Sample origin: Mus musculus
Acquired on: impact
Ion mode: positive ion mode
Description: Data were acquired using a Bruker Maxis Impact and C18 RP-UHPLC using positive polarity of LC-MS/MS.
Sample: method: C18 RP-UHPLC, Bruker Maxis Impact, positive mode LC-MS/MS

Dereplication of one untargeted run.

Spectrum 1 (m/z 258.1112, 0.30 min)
* 84.081|11 C5H10N+
* 86.097|23 C5H12N+
* 98.985|7 H4O4P+
* 104.108|42
* 110.071|9
* 123.054|5
* 124.040|16 C6H6NO2+
* 125.001|100 C2H6O4P+
* 127.051|4
* 129.104|7
* 130.085|8
* 147.116|4
* 150.057|4
* 166.062|8 C5H13NO3P+ (C3H8O3 lost)
* 175.118|3
* 184.074|64 C5H15NO4P+ (C3H6O2 lost)
* 185.075|5
* 187.110|5
* 258.109|4 C8H21NO6P+ precursor
What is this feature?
The ion is C8H21NO6P+. Likely class: Glycerophospholipids. (p = 1.00)

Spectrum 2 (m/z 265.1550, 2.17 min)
* 72.082|50 C4H10N+
* 84.082|8
* 86.099|7
* 91.055|24 C7H7+
* 103.057|8
* 108.057|4
* 110.073|56
* 118.064|3
* 119.048|11
* 120.081|100
* 121.085|12
* 122.069|6
* 123.053|4
* 129.104|5
* 130.087|8 C6H12NO2+
* 131.048|4
* 136.052|5
* 136.075|44
* 137.079|12
* 147.112|5 C6H15N2O2+
* 152.077|4
* 158.092|4
* 165.080|4
* 166.066|4 C12H8N+ (C2H13NO3 lost)
* 166.087|16 C9H12NO2+ (C5H9NO lost)
* 167.096|8
* 178.132|4
* 179.090|8
* 195.091|6
* 197.105|4
* 212.117|4
* 225.101|5
Which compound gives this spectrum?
Ion C14H21N2O3+, likely [M+H]+ of C14H20N2O3; structure open. Likely class: Carboxylic acids and derivatives. (p = 0.93)

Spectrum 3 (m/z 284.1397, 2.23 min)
* 70.066|4
* 72.083|3
* 84.083|9
* 86.099|6
* 87.057|2
* 103.056|8
* 110.071|10 C5H8N3+
* 111.057|4
* 116.071|5 C5H10NO2+
* 119.047|3
* 120.081|100
* 121.085|8
* 129.103|9
* 130.088|8 C6H12NO2+
* 132.084|3
* 136.076|52
* 137.085|2
* 143.117|3
* 144.102|3
* 147.045|3
* 147.116|4
* 153.065|2
* 153.103|2
* 156.079|3
* 158.092|4
* 159.058|5
* 168.075|2
* 175.117|11
* 176.124|3
* 177.103|4 C10H13N2O+
* 190.095|3
* 193.098|4 C10H13N2O2+ (C6H5N lost)
* 201.094|2
* 209.102|3
Best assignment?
Ion C16H18N3O2+, likely [M+H]+ of C16H17N3O2; structure open. (p = 0.99)
